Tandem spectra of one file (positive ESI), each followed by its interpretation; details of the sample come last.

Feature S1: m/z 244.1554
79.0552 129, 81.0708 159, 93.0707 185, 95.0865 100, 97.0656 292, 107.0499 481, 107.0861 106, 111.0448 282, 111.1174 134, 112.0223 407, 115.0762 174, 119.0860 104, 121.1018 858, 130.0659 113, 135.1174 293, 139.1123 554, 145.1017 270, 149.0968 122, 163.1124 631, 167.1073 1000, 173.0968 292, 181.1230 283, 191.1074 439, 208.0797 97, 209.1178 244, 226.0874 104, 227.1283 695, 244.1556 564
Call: Ion formula C12H22NO4+; adduct and structure open. Confidence 0.99. It comes off at 3.2 min.
Peaks:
  244.1556 precursor
  227.1283 C12H19O4+ (loss of NH3)
  209.1178 C12H17O3+ (loss of H2O + NH3)
  191.1074 C12H15O2+ (loss of 2 H2O + NH3)
  181.1230 C11H17O2+ (loss of CH5NO2)
  173.0968 C12H13O+ (loss of H9NO3)
  167.1073 C10H15O2+ (loss of C2H7NO2)
  163.1124 C11H15O+ (loss of CH7NO3)
  149.0968 C10H13O+ (loss of C2H9NO3)
  145.1017 C11H13+ (loss of CH9NO4)
  139.1123 C9H15O+ (loss of C3H7NO3)
  135.1174 C10H15+ (loss of C2H7NO4)
  130.0659 C9H8N+ (loss of C3H14O4)
  121.1018 C9H13+ (loss of C3H9NO4)
  119.0860 C9H11+ (loss of C3H11NO4)
  115.0762 C6H11O2+ (loss of C6H11NO2)
  111.1174 C8H15+ (loss of C4H7NO4)
  111.0448 C6H7O2+ (loss of C6H15NO2)
  107.0861 C8H11+ (loss of C4H11NO4)
  107.0499 C7H7O+ (loss of C5H15NO3)
  97.0656 C6H9O+ (loss of C6H13NO3)
  95.0865 C7H11+ (loss of C5H11NO4)
  93.0707 C7H9+ (loss of C5H13NO4)
  81.0708 C6H9+ (loss of C6H13NO4)
  79.0552 C6H7+ (loss of C6H15NO4)

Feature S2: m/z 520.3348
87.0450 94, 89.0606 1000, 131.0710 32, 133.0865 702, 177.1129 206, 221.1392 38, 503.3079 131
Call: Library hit: undecaethylene glycol; C22H46O12; [M+NH4]+; OCCOCCOCCOCCOCCOCCOCCOCCOCCOCCOCCO. Compound class: Organic oxygen compounds / Organooxygen compounds. It comes off at 3.1 min.
Peaks:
  503.3079 C22H47O12+ (loss of NH3)
  221.1392 C10H21O5+ (*CCOCCOCCOCCOCCO)
  177.1129 C8H17O4+ (*CCOCCOCCOCCO)
  133.0865 C6H13O3+ (*CCOCCOCCO)
  131.0710 C6H11O3+
  89.0606 C4H9O2+ (*CCOCCO)
  87.0450 C4H7O2+

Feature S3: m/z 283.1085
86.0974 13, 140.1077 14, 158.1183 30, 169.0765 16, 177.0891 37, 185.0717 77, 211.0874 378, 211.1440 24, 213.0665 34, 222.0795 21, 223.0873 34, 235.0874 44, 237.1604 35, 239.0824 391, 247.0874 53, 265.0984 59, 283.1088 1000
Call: Ion formula C16H15N2O3+; adduct and structure open. Confidence 1.00. It comes off at 3.2 min.
Peaks:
  283.1088 precursor
  265.0984 C16H13N2O2+ (loss of H2O)
  247.0874 C16H11N2O+ (loss of 2 H2O)
  239.0824 C14H11N2O2+ (loss of C2H4O)
  235.0874 C15H11N2O+ (loss of CH4O2)
  223.0873 C14H11N2O+ (loss of C2H4O2)
  213.0665 C12H9N2O2+ (loss of C4H6O)
  211.0874 C13H11N2O+ (loss of C3H4O2)
  185.0717 C11H9N2O+ (loss of C5H6O2)
  169.0765 C11H9N2+ (loss of C5H6O3)

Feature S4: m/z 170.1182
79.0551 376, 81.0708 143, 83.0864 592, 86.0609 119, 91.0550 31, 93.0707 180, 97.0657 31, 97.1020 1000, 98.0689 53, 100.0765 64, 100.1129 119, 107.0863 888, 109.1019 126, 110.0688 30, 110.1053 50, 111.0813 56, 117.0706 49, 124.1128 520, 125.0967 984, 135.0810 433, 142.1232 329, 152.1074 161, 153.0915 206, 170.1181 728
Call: Ion formula C9H16NO2+; adduct and structure open. Confidence 1.00. It comes off at 3.0 min.
Peaks:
  170.1181 precursor
  153.0915 C9H13O2+ (loss of NH3)
  152.1074 C9H14NO+ (loss of H2O)
  142.1232 C8H16NO+ (loss of CO)
  135.0810 C9H11O+ (loss of H2O + NH3)
  125.0967 C8H13O+ (loss of CH3NO)
  124.1128 C8H14N+ (loss of CH2O2)
  117.0706 C9H9+ (loss of 2 H2O + NH3)
  111.0813 C7H11O+ (loss of C2H5NO)
  109.1019 C8H13+ (loss of CH3NO2)
  107.0863 C8H11+ (loss of CH5NO2)
  100.1129 C6H14N+ (loss of C3H2O2)
  100.0765 C5H10NO+ (loss of C4H6O)
  97.1020 C7H13+ (loss of C2H3NO2)
  93.0707 C7H9+ (loss of C2H7NO2)
  86.0609 C4H8NO+ (loss of C5H8O)
  83.0864 C6H11+ (loss of C3H5NO2)
  81.0708 C6H9+ (loss of C3H7NO2)
  79.0551 C6H7+ (loss of C3H9NO2)

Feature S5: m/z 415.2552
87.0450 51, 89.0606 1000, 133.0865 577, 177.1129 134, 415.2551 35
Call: Formula C18H38O10, ion [M+H]+. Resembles Nonaethylene glycol (OCCOCCOCCOCCOCCOCCOCCOCCOCCO) but not peak for peak; possibly an isomer. (Organic oxygen compounds > Organooxygen compounds). It comes off at 2.9 min.
Peaks:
  415.2551 precursor
  177.1129 C8H17O4+
  133.0865 C6H13O3+
  89.0606 C4H9O2+
  87.0450 C4H7O2+

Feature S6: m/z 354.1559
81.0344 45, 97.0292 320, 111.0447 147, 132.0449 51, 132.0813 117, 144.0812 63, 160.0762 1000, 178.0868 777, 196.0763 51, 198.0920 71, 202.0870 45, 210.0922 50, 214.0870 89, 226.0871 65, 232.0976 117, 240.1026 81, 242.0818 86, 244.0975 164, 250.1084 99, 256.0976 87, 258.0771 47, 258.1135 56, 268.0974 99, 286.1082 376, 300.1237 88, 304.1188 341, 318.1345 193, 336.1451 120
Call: Likely formula C17H23NO7 ([M+H]+, ion C17H24NO7+). Confidence 0.95. It comes off at 2.9 min.
Peaks:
  336.1451 C17H22NO6+ (loss of H2O)
  318.1345 C17H20NO5+ (loss of 2 H2O)
  304.1188 C16H18NO5+ (loss of CH6O2)
  300.1237 C17H18NO4+ (loss of 3 H2O)
  286.1082 C16H16NO4+ (loss of CH8O3)
  268.0974 C16H14NO3+ (loss of CH10O4)
  258.1135 C15H16NO3+ (loss of C2H8O4)
  258.0771 C14H12NO4+ (loss of C3H12O3)
  256.0976 C15H14NO3+ (loss of C2H10O4)
  250.1084 C13H16NO4+ (loss of C4H8O3)
  244.0975 C14H14NO3+ (loss of C3H10O4)
  242.0818 C14H12NO3+ (loss of C3H12O4)
  240.1026 C15H14NO2+ (loss of C2H10O5)
  232.0976 C13H14NO3+ (loss of C4H10O4)
  226.0871 C14H12NO2+ (loss of C3H12O5)
  210.0922 C14H12NO+ (loss of C3H12O6)
  202.0870 C12H12NO2+ (loss of C5H12O5)
  178.0868 C10H12NO2+ (loss of C7H12O5)
  160.0762 C10H10NO+ (loss of C7H14O6)
  144.0812 C10H10N+
  132.0813 C9H10N+
  132.0449 C8H6NO+
  111.0447 C6H7O2+
  97.0292 C5H5O2+
  81.0344 C5H5O+

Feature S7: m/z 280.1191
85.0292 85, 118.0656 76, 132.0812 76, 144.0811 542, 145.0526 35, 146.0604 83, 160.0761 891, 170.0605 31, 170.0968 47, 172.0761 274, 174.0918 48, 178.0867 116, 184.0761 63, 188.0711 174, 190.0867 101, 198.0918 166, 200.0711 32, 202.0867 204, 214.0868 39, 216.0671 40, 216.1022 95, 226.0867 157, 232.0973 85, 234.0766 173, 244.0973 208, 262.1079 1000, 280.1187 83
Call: Ion formula C14H18NO5+; adduct and structure open. Confidence 1.00. It comes off at 2.8 min.
Peaks:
  280.1187 precursor
  262.1079 C14H16NO4+ (loss of H2O)
  244.0973 C14H14NO3+ (loss of 2 H2O)
  234.0766 C12H12NO4+ (loss of C2H6O)
  232.0973 C13H14NO3+ (loss of CH4O2)
  226.0867 C14H12NO2+ (loss of 3 H2O)
  216.1022 C13H14NO2+ (loss of CH2O2 + H2O)
  202.0867 C12H12NO2+ (loss of C2H6O3)
  198.0918 C13H12NO+ (loss of CH6O4)
  190.0867 C11H12NO2+ (loss of C3H6O3)
  188.0711 C11H10NO2+ (loss of C3H8O3)
  184.0761 C12H10NO+ (loss of C2H8O4)
  178.0867 C10H12NO2+ (loss of C4H6O3)
  174.0918 C11H12NO+ (loss of C3H6O4)
  172.0761 C11H10NO+ (loss of C3H8O4)
  170.0968 C12H12N+ (loss of C2H6O5)
  160.0761 C10H10NO+ (loss of C4H8O4)
  146.0604 C9H8NO+ (loss of C5H10O4)
  144.0811 C10H10N+ (loss of C4H8O5)
  132.0812 C9H10N+ (loss of C5H8O5)
  118.0656 C8H8N+ (loss of C6H10O5)
  85.0292 C4H5O2+ (loss of C10H13NO3)

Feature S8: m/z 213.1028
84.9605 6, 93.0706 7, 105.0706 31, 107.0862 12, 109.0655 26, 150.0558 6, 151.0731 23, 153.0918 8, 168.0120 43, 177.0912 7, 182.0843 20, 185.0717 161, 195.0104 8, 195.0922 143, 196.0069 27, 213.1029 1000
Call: Likely formula C13H12N2O ([M+H]+, ion C13H13N2O+). Confidence 0.85. It comes off at 2.9 min.
Peaks:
  213.1029 precursor
  195.0922 C13H11N2+ (loss of H2O)
  185.0717 C11H9N2O+ (loss of C2H4)
  182.0843 C12H10N2+•
  109.0655 C7H9O+ (loss of C6H4N2)
  105.0706 C8H9+ (loss of C5H4N2O)
  93.0706 C7H9+ (loss of C6H4N2O)

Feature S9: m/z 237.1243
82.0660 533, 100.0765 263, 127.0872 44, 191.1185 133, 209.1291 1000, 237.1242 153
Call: Ion formula C12H17N2O3+; adduct and structure open. Confidence 0.99. It comes off at 2.8 min.
Peaks:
  237.1242 precursor
  209.1291 C11H17N2O2+ (loss of CO)
  191.1185 C11H15N2O+ (loss of CH2O2)
  127.0872 C6H11N2O+ (loss of C6H6O2)
  100.0765 C5H10NO+ (loss of C7H7NO2)
  82.0660 C5H8N+ (loss of C7H9NO3)

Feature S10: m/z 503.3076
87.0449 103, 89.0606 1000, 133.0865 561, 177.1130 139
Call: Putatively undecaethylene glycol (C22H46O12, [M+H]+): OCCOCCOCCOCCOCCOCCOCCOCCOCCOCCOCCO. It comes off at 3.2 min.
Peaks:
  177.1130 C8H17O4+ (*CCOCCOCCOCCO)
  133.0865 C6H13O3+ (*CCOCCOCCO)
  89.0606 C4H9O2+ (*CCOCCO)
  87.0449 C4H7O2+

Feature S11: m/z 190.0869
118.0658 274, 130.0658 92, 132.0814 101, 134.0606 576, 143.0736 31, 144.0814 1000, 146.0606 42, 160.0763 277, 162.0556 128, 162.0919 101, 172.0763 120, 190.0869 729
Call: Ion formula C11H12NO2+; adduct and structure open. Confidence 1.00. It comes off at 2.9 min.
Peaks:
  190.0869 precursor
  172.0763 C11H10NO+ (loss of H2O)
  162.0919 C10H12NO+ (loss of CO)
  162.0556 C9H8NO2+ (loss of C2H4)
  160.0763 C10H10NO+ (loss of CH2O)
  146.0606 C9H8NO+ (loss of C2H4O)
  144.0814 C10H10N+ (loss of CH2O2)
  134.0606 C8H8NO+ (loss of C3H4O)
  132.0814 C9H10N+ (loss of C2H2O2)
  130.0658 C9H8N+ (loss of C2H4O2)
  118.0658 C8H8N+ (loss of C3H4O2)

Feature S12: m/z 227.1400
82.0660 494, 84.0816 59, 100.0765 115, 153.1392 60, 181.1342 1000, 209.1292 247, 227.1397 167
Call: Likely formula C11H18N2O3 ([M+H]+, ion C11H19N2O3+). Class: Carboxylic acids and derivatives. Confidence 0.86. It comes off at 2.9 min.
Ranked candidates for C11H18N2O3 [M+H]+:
  CC(C)C(NC(=O)C1CCCC=N1)C(=O)O (in silico) 18%
  something else 82%
Peaks:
  227.1397 precursor
  209.1292 C11H17N2O2+ (loss of H2O)
  181.1342 C10H17N2O+ (loss of CH2O2)
  153.1392 C9H17N2+ (loss of C2H2O3)
  100.0765 C5H10NO+ (loss of C6H9NO2)
  84.0816 C5H10N+ (loss of C6H9NO3)
  82.0660 C5H8N+ (loss of C6H11NO3)

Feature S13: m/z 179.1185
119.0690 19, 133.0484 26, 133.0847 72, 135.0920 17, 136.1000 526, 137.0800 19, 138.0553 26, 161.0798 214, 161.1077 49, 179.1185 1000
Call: Ion formula C10H15N2O+; adduct and structure open. Confidence 1.00. It comes off at 3.2 min.
Peaks:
  179.1185 precursor
  161.1077 C10H13N2+ (loss of H2O)
  136.1000 C8H12N2+•

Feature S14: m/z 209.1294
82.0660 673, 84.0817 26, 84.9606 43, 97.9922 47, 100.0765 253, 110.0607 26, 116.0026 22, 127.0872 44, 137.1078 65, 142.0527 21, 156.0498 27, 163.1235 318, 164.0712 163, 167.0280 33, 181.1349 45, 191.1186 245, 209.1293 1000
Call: Ion formula C11H17N2O2+; adduct and structure open. Confidence 0.97. Co-elutes with S9, which gives this ion as a fragment: possibly formed in the source. It comes off at 2.8 min.
Peaks:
  209.1293 precursor
  191.1186 C11H15N2O+ (loss of H2O)
  181.1349 C10H17N2O+ (loss of CO)
  164.0712 C9H10NO2+ (loss of C2H7N)
  163.1235 C10H15N2+ (loss of CH2O2)
  137.1078 C8H13N2+ (loss of C3H4O2)
  127.0872 C6H11N2O+ (loss of C5H6O)
  100.0765 C5H10NO+ (loss of C6H7NO)
  82.0660 C5H8N+ (loss of C6H9NO2)

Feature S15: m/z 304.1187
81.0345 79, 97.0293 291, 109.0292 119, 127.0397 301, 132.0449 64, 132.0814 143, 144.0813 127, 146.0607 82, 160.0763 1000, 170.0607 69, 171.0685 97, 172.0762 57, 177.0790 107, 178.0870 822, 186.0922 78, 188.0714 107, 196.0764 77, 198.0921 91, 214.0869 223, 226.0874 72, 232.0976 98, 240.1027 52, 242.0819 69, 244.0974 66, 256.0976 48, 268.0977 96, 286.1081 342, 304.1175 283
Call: Ion formula C16H18NO5+; adduct and structure open. Confidence 0.96. It comes off at 3.1 min.
Peaks:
  304.1175 precursor
  286.1081 C16H16NO4+ (loss of H2O)
  268.0977 C16H14NO3+ (loss of 2 H2O)
  256.0976 C15H14NO3+ (loss of CH4O2)
  244.0974 C14H14NO3+ (loss of C2H4O2)
  242.0819 C14H12NO3+ (loss of C2H6O2)
  240.1027 C15H14NO2+ (loss of CH2O2 + H2O)
  232.0976 C13H14NO3+ (loss of C3H4O2)
  226.0874 C14H12NO2+ (loss of C2H6O3)
  214.0869 C13H12NO2+ (loss of C3H6O3)
  198.0921 C13H12NO+ (loss of C3H6O4)
  196.0764 C13H10NO+ (loss of C3H8O4)
  188.0714 C11H10NO2+ (loss of C5H8O3)
  186.0922 C12H12NO+ (loss of C4H6O4)
  178.0870 C10H12NO2+ (loss of C6H6O3)
  177.0790 C10H11NO2+•
  172.0762 C11H10NO+ (loss of C5H8O4)
  170.0607 C11H8NO+ (loss of C5H10O4)
  160.0763 C10H10NO+ (loss of C6H8O4)
  146.0607 C9H8NO+ (loss of C7H10O4)
  144.0813 C10H10N+ (loss of C6H8O5)
  132.0814 C9H10N+ (loss of C7H8O5)
  132.0449 C8H6NO+ (loss of C8H12O4)
  127.0397 C6H7O3+ (loss of C10H11NO2)
  109.0292 C6H5O2+ (loss of C10H13NO3)
  97.0293 C5H5O2+
  81.0345 C5H5O+

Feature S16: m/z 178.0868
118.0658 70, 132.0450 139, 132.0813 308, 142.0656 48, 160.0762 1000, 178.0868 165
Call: Ion formula C10H12NO2+; adduct and structure open. Confidence 1.00. It comes off at 3.0 min.
Peaks:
  178.0868 precursor
  160.0762 C10H10NO+ (loss of H2O)
  142.0656 C10H8N+ (loss of 2 H2O)
  132.0813 C9H10N+ (loss of CH2O2)
  132.0450 C8H6NO+ (loss of C2H6O)
  118.0658 C8H8N+ (loss of C2H4O2)

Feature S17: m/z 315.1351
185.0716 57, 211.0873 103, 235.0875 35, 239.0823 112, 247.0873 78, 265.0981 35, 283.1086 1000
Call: Likely formula C17H18N2O4 ([M+H]+, ion C17H19N2O4+). Class: Harmala alkaloids. Confidence 0.99. It comes off at 3.0 min.
Ranked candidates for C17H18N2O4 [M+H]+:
  COC(CC(=O)c1nccc2c1[nH]c1ccccc12)C(O)CO (in silico) 18%
  something else 82%
Peaks:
  283.1086 C16H15N2O3+ (loss of CH4O)
  247.0873 C16H11N2O+ (loss of CH8O3)
  239.0823 C14H11N2O2+ (loss of C3H8O2)
  211.0873 C13H11N2O+ (loss of C4H8O3)
  185.0716 C11H9N2O+ (loss of C6H10O3)

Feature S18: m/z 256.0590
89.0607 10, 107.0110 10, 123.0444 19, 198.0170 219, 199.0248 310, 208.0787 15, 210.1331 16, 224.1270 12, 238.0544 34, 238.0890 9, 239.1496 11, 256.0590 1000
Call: Likely formula C12H11NO4 ([M+Na]+, ion C12H11NNaO4+). Confidence 0.95. It comes off at 2.8 min.
Peaks:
  256.0590 precursor
  199.0248 C9H6NNaO3+•
  198.0170 C9H5NNaO3+ (loss of C3H6O)
  123.0444 C7H7O2+ (loss of C5H4NNaO2)

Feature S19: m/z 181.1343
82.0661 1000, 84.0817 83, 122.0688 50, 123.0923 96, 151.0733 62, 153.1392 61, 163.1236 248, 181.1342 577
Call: Ion formula C10H17N2O+; adduct and structure open. Confidence 0.97. It comes off at 2.9 min.
Peaks:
  181.1342 precursor
  163.1236 C10H15N2+ (loss of H2O)
  153.1392 C9H17N2+ (loss of CO)
  123.0923 C7H11N2+ (loss of C3H6O)
  84.0817 C5H10N+ (loss of C5H7NO)
  82.0661 C5H8N+ (loss of C5H9NO)

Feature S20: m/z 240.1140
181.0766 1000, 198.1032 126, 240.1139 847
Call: Likely formula C14H13N3O ([M+H]+, ion C14H14N3O+). Confidence 0.97. It comes off at 2.8 min.
Ranked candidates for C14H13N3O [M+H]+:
  CC(=O)NCc1nccc2c1[nH]c1ccccc12 (in silico) 10%
  N-(4-quinoxalin-6-ylbut-3-ynyl)acetamide, CC(=O)NCCC#Cc1ccc2nccnc2c1 5%
  N-(4-quinoxalin-2-ylbut-3-ynyl)acetamide, CC(=O)NCCC#Cc1cnc2ccccc2n1 4%
  something else 81%
Peaks:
  240.1139 precursor
  198.1032 C12H12N3+ (loss of C2H2O)
  181.0766 C12H9N2+ (loss of C2H5NO)

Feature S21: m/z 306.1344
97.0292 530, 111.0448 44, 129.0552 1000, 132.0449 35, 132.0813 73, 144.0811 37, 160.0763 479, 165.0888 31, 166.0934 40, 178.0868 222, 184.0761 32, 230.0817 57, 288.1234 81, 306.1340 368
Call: Tentative composition C16H20NO5+. Confidence 0.77. It comes off at 3.2 min.
Peaks:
  306.1340 precursor
  288.1234 C16H18NO4+ (loss of H2O)
  230.0817 C13H12NO3+ (loss of C3H8O2)
  178.0868 C10H12NO2+ (loss of C6H8O3)
  160.0763 C10H10NO+ (loss of C6H10O4)
  132.0813 C9H10N+ (loss of C7H10O5)
  129.0552 C6H9O3+ (loss of C10H11NO2)
  111.0448 C6H7O2+ (loss of C10H13NO3)
  97.0292 C5H5O2+

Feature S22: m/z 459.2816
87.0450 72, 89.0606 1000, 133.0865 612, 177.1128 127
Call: C20H42O11, seen as [M+H]+; assigned to decaethylene glycol, OCCOCCOCCOCCOCCOCCOCCOCCOCCOCCO. Class: Organooxygen compounds. Confidence 0.92. It comes off at 3.0 min.
Ranked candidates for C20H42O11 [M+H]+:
  decaethylene glycol, OCCOCCOCCOCCOCCOCCOCCOCCOCCOCCO 92%
  something else 8%
Peaks:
  177.1128 C8H17O4+ (*CCOCCOCCOCCO)
  133.0865 C6H13O3+ (*CCOCCOCCO)
  89.0606 C4H9O2+ (*CCOCCO)
  87.0450 C4H7O2+

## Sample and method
Listed for the study as a whole: Epicoccum, Bacillus
Mass spectrometer: Q Exactive
Preparation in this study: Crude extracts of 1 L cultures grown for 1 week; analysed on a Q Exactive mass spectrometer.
Setting: light
Time: 1 week
Material: crude extract of culture
Study: Florida Citrus Strains crude extracts - 02212020
Tags: citrus
